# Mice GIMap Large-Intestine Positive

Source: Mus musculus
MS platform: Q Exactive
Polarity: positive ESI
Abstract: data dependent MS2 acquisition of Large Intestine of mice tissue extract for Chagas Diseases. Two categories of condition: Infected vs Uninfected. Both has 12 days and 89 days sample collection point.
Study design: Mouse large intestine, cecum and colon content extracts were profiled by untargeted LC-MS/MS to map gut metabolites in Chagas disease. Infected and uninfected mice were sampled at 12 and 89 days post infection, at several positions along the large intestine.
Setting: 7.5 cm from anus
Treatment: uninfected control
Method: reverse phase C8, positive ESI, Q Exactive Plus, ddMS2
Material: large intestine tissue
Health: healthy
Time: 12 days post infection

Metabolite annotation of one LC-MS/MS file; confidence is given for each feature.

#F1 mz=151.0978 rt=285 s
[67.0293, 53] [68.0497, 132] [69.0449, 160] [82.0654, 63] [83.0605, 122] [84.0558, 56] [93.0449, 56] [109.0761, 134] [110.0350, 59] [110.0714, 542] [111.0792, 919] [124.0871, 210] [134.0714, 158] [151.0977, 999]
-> Ion formula C7H11N4+; adduct and structure open. Estimated probability 0.99.
Peak formulas, by exact mass: 67.0293 = C3H3N2+; 68.0497 = C4H6N+; 69.0449 = C3H5N2+; 82.0654 = C5H8N+; 83.0605 = C4H7N2+; 84.0558 = C3H6N3+; 93.0449 = C5H5N2+; 109.0761 = C6H9N2+; 110.0714 = C5H8N3+; 124.0871 = C6H10N3+; 134.0714 = C7H8N3+; 151.0977 = precursor

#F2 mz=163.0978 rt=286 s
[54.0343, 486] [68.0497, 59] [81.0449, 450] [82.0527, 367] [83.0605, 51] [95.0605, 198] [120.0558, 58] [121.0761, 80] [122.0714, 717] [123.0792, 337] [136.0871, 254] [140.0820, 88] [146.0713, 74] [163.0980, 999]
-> Ion formula C8H11N4+; adduct and structure open. Estimated probability 1.00.
Peak formulas, by exact mass: 54.0343 = C3H4N+; 68.0497 = C4H6N+; 81.0449 = C4H5N2+; 83.0605 = C4H7N2+; 95.0605 = C5H7N2+; 120.0558 = C6H6N3+; 121.0761 = C7H9N2+; 122.0714 = C6H8N3+; 123.0792 = C6H9N3+•; 136.0871 = C7H10N3+; 146.0713 = C8H8N3+; 163.0980 = precursor

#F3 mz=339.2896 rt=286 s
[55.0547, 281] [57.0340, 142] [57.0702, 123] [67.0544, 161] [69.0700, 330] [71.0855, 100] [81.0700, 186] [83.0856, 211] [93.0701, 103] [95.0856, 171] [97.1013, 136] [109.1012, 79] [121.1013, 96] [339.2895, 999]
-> Likely formula C21H40O4 ([M+H-H2O]+, ion C21H39O3+). Class: Glycerolipids. Estimated probability 0.98.
Peak formulas, by exact mass: 55.0547 = C4H7+; 57.0340 = C3H5O+; 57.0702 = C4H9+; 67.0544 = C5H7+; 69.0700 = C5H9+; 71.0855 = C5H11+; 81.0700 = C6H9+; 83.0856 = C6H11+; 93.0701 = C7H9+; 95.0856 = C7H11+; 97.1013 = C7H13+; 109.1012 = C8H13+; 121.1013 = C9H13+; 339.2895 = precursor

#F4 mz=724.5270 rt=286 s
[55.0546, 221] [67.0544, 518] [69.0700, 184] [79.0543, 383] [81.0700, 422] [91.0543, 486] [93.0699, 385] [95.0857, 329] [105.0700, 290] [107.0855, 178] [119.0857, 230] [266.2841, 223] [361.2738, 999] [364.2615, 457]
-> [M+H]+ of PE O-36:5, C41H74NO7P. Estimated probability 0.98.
Peak formulas, by exact mass: 55.0546 = C4H7+; 67.0544 = C5H7+; 69.0700 = C5H9+; 79.0543 = C6H7+; 81.0700 = C6H9+; 91.0543 = C7H7+; 93.0699 = C7H9+; 95.0857 = C7H11+; 105.0700 = C8H9+; 107.0855 = C8H11+; 119.0857 = C9H11+; 266.2841 = C18H36N+; 361.2738 = C23H37O3+; 364.2615 = C18H39NO4P+

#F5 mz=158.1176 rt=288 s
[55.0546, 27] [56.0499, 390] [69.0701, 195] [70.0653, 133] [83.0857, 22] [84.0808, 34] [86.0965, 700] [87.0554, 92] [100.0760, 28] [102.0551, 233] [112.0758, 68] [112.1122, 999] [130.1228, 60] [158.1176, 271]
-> Likely formula C8H15NO2 ([M+H]+, ion C8H16NO2+). Estimated probability 0.88.
Possible structures for C8H15NO2 [M+H]+ (probability): 2-(ethenylamino)-4-methylpentanoic acid, C=CNC(CC(C)C)C(=O)O (13%); 2-methyl-4-(2-methylpropyl)-1,3-oxazolidin-5-one, CC(C)CC1NC(C)OC1=O (4%); other (83%)
Peak formulas, by exact mass: 56.0499 = C3H6N+; 69.0701 = C5H9+; 70.0653 = C4H8N+; 86.0965 = C5H12N+; 102.0551 = C4H8NO2+; 112.0758 = C6H10NO+; 112.1122 = C7H14N+; 130.1228 = C7H16NO+; 158.1176 = precursor

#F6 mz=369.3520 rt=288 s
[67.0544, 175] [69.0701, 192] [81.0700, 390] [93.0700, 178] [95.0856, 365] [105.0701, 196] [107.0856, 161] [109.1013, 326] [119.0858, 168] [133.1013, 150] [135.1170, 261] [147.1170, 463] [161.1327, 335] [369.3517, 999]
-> Ion formula C27H45+; adduct and structure open. Estimated probability 1.00.
Peak formulas, by exact mass: 67.0544 = C5H7+; 69.0701 = C5H9+; 81.0700 = C6H9+; 93.0700 = C7H9+; 95.0856 = C7H11+; 105.0701 = C8H9+; 107.0856 = C8H11+; 109.1013 = C8H13+; 119.0858 = C9H11+; 133.1013 = C10H13+; 135.1170 = C10H15+; 147.1170 = C11H15+; 161.1327 = C12H17+; 369.3517 = precursor

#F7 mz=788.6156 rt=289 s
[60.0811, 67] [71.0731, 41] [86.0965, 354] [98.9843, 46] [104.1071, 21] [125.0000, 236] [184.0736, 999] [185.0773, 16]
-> phosphatidylcholine; PC 36:1; C44H86NO8P; [M+H]+. Only the total of carbons and double bonds is known.
Peak formulas, by exact mass: 60.0811 = C3H10N+; 86.0965 = C5H12N+; 98.9843 = H4O4P+; 125.0000 = C2H6O4P+; 184.0736 = C5H15NO4P+

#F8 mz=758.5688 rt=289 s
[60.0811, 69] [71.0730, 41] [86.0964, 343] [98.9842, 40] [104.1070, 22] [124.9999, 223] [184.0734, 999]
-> Level 3: PC 34:2 | C42H80NO8P | [M+H]+.
Peak formulas, by exact mass: 60.0811 = C3H10N+; 86.0964 = C5H12N+; 124.9999 = C2H6O4P+; 184.0734 = C5H15NO4P+

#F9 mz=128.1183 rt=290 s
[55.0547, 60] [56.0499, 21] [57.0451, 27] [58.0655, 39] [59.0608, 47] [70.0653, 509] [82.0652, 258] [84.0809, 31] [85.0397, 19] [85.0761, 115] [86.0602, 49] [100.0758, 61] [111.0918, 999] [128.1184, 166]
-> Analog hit: 2-(Piperazin-1-yl)ethanamine | NCCN1CCNCC1 | [M+H]+ | delta -2.0157 | -H2. Likely C6H13N3, observed as [M+H]+. The link is tentative.
Peak formulas, by exact mass: 56.0499 = C3H6N+; 58.0655 = C3H8N+; 70.0653 = C4H8N+; 82.0652 = C5H8N+; 84.0809 = C5H10N+; 85.0761 = C4H9N2+; 111.0918 = C6H11N2+; 128.1184 = precursor

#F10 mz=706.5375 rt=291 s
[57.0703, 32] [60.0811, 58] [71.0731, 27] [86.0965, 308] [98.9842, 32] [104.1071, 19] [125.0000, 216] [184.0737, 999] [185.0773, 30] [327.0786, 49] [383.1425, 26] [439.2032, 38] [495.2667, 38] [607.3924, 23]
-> PC 30:0, C38H76NO8P, [M+H]+; phosphatidylcholine by its class-specific fragments.
Peak formulas, by exact mass: 60.0811 = C3H10N+; 86.0965 = C5H12N+; 125.0000 = C2H6O4P+; 184.0737 = C5H15NO4P+

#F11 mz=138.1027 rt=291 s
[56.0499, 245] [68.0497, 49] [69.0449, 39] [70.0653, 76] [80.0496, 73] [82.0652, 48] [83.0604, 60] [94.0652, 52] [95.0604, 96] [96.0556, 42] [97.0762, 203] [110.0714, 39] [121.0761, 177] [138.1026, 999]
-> Ion formula C7H12N3+; adduct and structure open. Estimated probability 1.00.
Peak formulas, by exact mass: 56.0499 = C3H6N+; 68.0497 = C4H6N+; 69.0449 = C3H5N2+; 70.0653 = C4H8N+; 80.0496 = C5H6N+; 82.0652 = C5H8N+; 83.0604 = C4H7N2+; 94.0652 = C6H8N+; 95.0604 = C5H7N2+; 96.0556 = C4H6N3+; 97.0762 = C5H9N2+; 110.0714 = C5H8N3+; 121.0761 = C7H9N2+; 138.1026 = precursor

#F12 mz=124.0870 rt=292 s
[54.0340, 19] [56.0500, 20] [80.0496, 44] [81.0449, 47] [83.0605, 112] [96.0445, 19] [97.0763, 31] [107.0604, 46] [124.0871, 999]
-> Ion formula C6H10N3+; adduct and structure open. Estimated probability 1.00.
Peak formulas, by exact mass: 54.0340 = C3H4N+; 56.0500 = C3H6N+; 80.0496 = C5H6N+; 81.0449 = C4H5N2+; 83.0605 = C4H7N2+; 97.0763 = C5H9N2+; 107.0604 = C6H7N2+; 124.0871 = precursor

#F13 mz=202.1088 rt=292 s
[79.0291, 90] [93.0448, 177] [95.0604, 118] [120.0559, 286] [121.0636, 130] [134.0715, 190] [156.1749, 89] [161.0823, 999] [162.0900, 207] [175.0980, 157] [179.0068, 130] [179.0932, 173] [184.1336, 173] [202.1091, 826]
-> Ion formula C10H12N5+; adduct and structure open. Estimated probability 0.99.
Peak formulas, by exact mass: 79.0291 = C4H3N2+; 93.0448 = C5H5N2+; 95.0604 = C5H7N2+; 120.0559 = C6H6N3+; 121.0636 = C6H7N3+•; 134.0715 = C7H8N3+; 161.0823 = C8H9N4+; 162.0900 = C8H10N4+•; 175.0980 = C9H11N4+; 202.1091 = precursor

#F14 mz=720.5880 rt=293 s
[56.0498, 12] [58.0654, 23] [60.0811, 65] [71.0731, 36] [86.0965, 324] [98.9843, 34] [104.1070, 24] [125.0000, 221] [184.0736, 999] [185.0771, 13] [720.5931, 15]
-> [M+H]+ of PC O-32:0, C40H82NO7P (rule-based lipid annotation).
Peak formulas, by exact mass: 60.0811 = C3H10N+; 86.0965 = C5H12N+; 125.0000 = C2H6O4P+; 184.0736 = C5H15NO4P+; 720.5931 = precursor

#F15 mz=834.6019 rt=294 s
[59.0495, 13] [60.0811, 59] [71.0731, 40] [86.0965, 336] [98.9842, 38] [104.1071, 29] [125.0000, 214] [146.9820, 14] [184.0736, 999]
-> Lipid: PC 40:6 (C48H84NO8P, [M+H]+).
Peak formulas, by exact mass: 60.0811 = C3H10N+; 86.0965 = C5H12N+; 125.0000 = C2H6O4P+; 184.0736 = C5H15NO4P+

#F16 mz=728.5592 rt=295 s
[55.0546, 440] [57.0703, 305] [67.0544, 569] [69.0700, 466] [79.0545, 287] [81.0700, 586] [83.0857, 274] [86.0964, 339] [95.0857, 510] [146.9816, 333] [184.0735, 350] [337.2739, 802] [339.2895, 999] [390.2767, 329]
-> Ion formula C41H79NO7P+; adduct and structure open. Estimated probability 0.92.
Peak formulas, by exact mass: 55.0546 = C4H7+; 57.0703 = C4H9+; 67.0544 = C5H7+; 69.0700 = C5H9+; 79.0545 = C6H7+; 81.0700 = C6H9+; 83.0857 = C6H11+; 86.0964 = C5H12N+; 95.0857 = C7H11+; 184.0735 = C5H15NO4P+; 337.2739 = C21H37O3+; 339.2895 = C21H39O3+; 390.2767 = C20H41NO4P+

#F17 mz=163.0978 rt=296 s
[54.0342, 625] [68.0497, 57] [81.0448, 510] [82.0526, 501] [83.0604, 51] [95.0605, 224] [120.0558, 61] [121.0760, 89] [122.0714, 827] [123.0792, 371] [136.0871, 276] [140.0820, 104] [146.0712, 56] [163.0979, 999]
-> Ion formula C8H11N4+; adduct and structure open. Estimated probability 1.00.
Peak formulas, by exact mass: 54.0342 = C3H4N+; 68.0497 = C4H6N+; 81.0448 = C4H5N2+; 83.0604 = C4H7N2+; 95.0605 = C5H7N2+; 120.0558 = C6H6N3+; 121.0760 = C7H9N2+; 122.0714 = C6H8N3+; 123.0792 = C6H9N3+•; 136.0871 = C7H10N3+; 146.0712 = C8H8N3+; 163.0979 = precursor

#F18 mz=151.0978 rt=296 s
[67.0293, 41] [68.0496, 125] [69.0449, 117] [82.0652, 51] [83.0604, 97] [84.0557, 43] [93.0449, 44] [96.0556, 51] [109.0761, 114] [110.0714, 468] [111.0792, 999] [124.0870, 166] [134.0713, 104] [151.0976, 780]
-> Ion formula C7H11N4+; adduct and structure open. Estimated probability 0.99.
Peak formulas, by exact mass: 67.0293 = C3H3N2+; 68.0496 = C4H6N+; 69.0449 = C3H5N2+; 82.0652 = C5H8N+; 83.0604 = C4H7N2+; 84.0557 = C3H6N3+; 93.0449 = C5H5N2+; 96.0556 = C4H6N3+; 109.0761 = C6H9N2+; 110.0714 = C5H8N3+; 124.0870 = C6H10N3+; 134.0713 = C7H8N3+; 151.0976 = precursor

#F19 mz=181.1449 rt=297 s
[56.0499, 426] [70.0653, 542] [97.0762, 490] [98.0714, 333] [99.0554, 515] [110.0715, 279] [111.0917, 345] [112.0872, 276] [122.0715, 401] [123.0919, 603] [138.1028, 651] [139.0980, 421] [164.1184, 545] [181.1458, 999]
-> Ion formula C9H17N4+; adduct and structure open. Estimated probability 0.98.
Peak formulas, by exact mass: 56.0499 = C3H6N+; 70.0653 = C4H8N+; 97.0762 = C5H9N2+; 98.0714 = C4H8N3+; 110.0715 = C5H8N3+; 111.0917 = C6H11N2+; 112.0872 = C5H10N3+; 122.0715 = C6H8N3+; 123.0919 = C7H11N2+; 138.1028 = C7H12N3+; 139.0980 = C6H11N4+; 164.1184 = C9H14N3+; 181.1458 = precursor

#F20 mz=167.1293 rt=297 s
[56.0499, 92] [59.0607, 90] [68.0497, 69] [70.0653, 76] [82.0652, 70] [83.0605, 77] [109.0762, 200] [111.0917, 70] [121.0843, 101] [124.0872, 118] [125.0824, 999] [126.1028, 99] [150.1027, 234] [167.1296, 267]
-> Likely formula C8H14N4 ([M+H]+, ion C8H15N4+). Estimated probability 0.87.
Peak formulas, by exact mass: 56.0499 = C3H6N+; 59.0607 = C2H7N2+; 68.0497 = C4H6N+; 70.0653 = C4H8N+; 82.0652 = C5H8N+; 83.0605 = C4H7N2+; 109.0762 = C6H9N2+; 111.0917 = C6H11N2+; 124.0872 = C6H10N3+; 125.0824 = C5H9N4+; 126.1028 = C6H12N3+; 150.1027 = C8H12N3+; 167.1296 = precursor

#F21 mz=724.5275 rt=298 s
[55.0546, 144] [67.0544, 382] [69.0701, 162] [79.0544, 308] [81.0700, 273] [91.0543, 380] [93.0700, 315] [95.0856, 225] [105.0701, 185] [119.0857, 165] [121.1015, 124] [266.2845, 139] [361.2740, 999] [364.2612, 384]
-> [M+H]+ of PE O-36:5, C41H74NO7P. Estimated probability 0.98.
Peak formulas, by exact mass: 55.0546 = C4H7+; 67.0544 = C5H7+; 69.0701 = C5H9+; 79.0544 = C6H7+; 81.0700 = C6H9+; 91.0543 = C7H7+; 93.0700 = C7H9+; 95.0856 = C7H11+; 105.0701 = C8H9+; 119.0857 = C9H11+; 121.1015 = C9H13+; 266.2845 = C18H36N+; 361.2740 = C23H37O3+; 364.2612 = C18H39NO4P+

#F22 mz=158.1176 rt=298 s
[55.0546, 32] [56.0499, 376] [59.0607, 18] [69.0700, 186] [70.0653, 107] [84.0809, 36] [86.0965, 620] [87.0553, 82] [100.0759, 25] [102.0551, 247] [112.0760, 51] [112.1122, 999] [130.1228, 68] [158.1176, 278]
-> Likely formula C8H15NO2 ([M+H]+, ion C8H16NO2+). Estimated probability 0.88.
Possible structures for C8H15NO2 [M+H]+ (probability): 2-(ethenylamino)-4-methylpentanoic acid, C=CNC(CC(C)C)C(=O)O (13%); 2-methyl-4-(2-methylpropyl)-1,3-oxazolidin-5-one, CC(C)CC1NC(C)OC1=O (4%); other (83%)
Peak formulas, by exact mass: 56.0499 = C3H6N+; 69.0700 = C5H9+; 70.0653 = C4H8N+; 86.0965 = C5H12N+; 102.0551 = C4H8NO2+; 112.0760 = C6H10NO+; 112.1122 = C7H14N+; 130.1228 = C7H16NO+; 158.1176 = precursor

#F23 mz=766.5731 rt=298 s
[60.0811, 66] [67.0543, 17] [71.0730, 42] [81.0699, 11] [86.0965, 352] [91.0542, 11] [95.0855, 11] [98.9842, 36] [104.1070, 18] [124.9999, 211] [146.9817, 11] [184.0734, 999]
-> ether phosphatidylcholine; PC O-36:5; C44H80NO7P; [M+H]+.
Peak formulas, by exact mass: 60.0811 = C3H10N+; 86.0965 = C5H12N+; 124.9999 = C2H6O4P+; 184.0734 = C5H15NO4P+

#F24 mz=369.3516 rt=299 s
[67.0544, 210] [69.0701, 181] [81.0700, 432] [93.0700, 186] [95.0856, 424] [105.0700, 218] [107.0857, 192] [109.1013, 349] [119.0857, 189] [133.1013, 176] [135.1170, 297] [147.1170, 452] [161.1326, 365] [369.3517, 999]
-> Ion formula C27H45+; adduct and structure open. Estimated probability 1.00.
Peak formulas, by exact mass: 67.0544 = C5H7+; 69.0701 = C5H9+; 81.0700 = C6H9+; 93.0700 = C7H9+; 95.0856 = C7H11+; 105.0700 = C8H9+; 107.0857 = C8H11+; 109.1013 = C8H13+; 119.0857 = C9H11+; 133.1013 = C10H13+; 135.1170 = C10H15+; 147.1170 = C11H15+; 161.1326 = C12H17+; 369.3517 = precursor

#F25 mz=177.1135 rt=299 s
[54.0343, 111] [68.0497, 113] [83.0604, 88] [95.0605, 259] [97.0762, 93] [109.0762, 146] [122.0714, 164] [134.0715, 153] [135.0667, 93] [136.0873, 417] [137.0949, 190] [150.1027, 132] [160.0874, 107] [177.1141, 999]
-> Ion formula C9H13N4+; adduct and structure open. Estimated probability 1.00.
Peak formulas, by exact mass: 54.0343 = C3H4N+; 68.0497 = C4H6N+; 83.0604 = C4H7N2+; 95.0605 = C5H7N2+; 97.0762 = C5H9N2+; 109.0762 = C6H9N2+; 122.0714 = C6H8N3+; 134.0715 = C7H8N3+; 135.0667 = C6H7N4+; 136.0873 = C7H10N3+; 137.0949 = C7H11N3+•; 150.1027 = C8H12N3+; 160.0874 = C9H10N3+; 177.1141 = precursor

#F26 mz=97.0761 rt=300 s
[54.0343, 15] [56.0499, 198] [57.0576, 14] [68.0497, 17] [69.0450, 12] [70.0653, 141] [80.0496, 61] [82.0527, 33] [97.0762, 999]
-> Ion formula C5H9N2+; adduct and structure open. Estimated probability 1.00.
Peak formulas, by exact mass: 54.0343 = C3H4N+; 56.0499 = C3H6N+; 68.0497 = C4H6N+; 69.0450 = C3H5N2+; 70.0653 = C4H8N+; 80.0496 = C5H6N+; 97.0762 = precursor

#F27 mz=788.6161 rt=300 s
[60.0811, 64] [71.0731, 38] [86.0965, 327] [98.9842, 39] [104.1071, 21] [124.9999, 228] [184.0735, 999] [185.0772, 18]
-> Level 3: PC 36:1 | C44H86NO8P | [M+H]+. Only the total of carbons and double bonds is known.
Peak formulas, by exact mass: 60.0811 = C3H10N+; 86.0965 = C5H12N+; 124.9999 = C2H6O4P+; 184.0735 = C5H15NO4P+

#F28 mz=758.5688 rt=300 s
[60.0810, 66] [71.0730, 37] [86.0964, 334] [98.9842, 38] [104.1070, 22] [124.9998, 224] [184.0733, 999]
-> PC 34:2, C42H80NO8P, [M+H]+; phosphatidylcholine by its class-specific fragments. Only the total of carbons and double bonds is known.
Peak formulas, by exact mass: 60.0810 = C3H10N+; 86.0964 = C5H12N+; 124.9998 = C2H6O4P+; 184.0733 = C5H15NO4P+

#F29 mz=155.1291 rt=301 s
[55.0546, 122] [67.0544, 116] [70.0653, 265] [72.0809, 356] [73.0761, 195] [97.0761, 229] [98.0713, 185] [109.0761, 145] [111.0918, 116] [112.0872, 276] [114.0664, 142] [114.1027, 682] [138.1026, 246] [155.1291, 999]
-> Ion formula C7H15N4+; adduct and structure open. Estimated probability 1.00.
Peak formulas, by exact mass: 55.0546 = C4H7+; 67.0544 = C5H7+; 70.0653 = C4H8N+; 72.0809 = C4H10N+; 73.0761 = C3H9N2+; 97.0761 = C5H9N2+; 98.0713 = C4H8N3+; 109.0761 = C6H9N2+; 111.0918 = C6H11N2+; 112.0872 = C5H10N3+; 114.1027 = C5H12N3+; 138.1026 = C7H12N3+; 155.1291 = precursor

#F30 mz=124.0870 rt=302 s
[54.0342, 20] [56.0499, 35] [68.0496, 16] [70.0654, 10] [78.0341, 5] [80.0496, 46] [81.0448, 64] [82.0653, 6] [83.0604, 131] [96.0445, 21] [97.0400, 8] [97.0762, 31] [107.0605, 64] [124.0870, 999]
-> Ion formula C6H10N3+; adduct and structure open. Estimated probability 1.00.
Peak formulas, by exact mass: 54.0342 = C3H4N+; 56.0499 = C3H6N+; 68.0496 = C4H6N+; 70.0654 = C4H8N+; 78.0341 = C5H4N+; 80.0496 = C5H6N+; 81.0448 = C4H5N2+; 82.0653 = C5H8N+; 83.0604 = C4H7N2+; 97.0762 = C5H9N2+; 107.0605 = C6H7N2+; 124.0870 = precursor
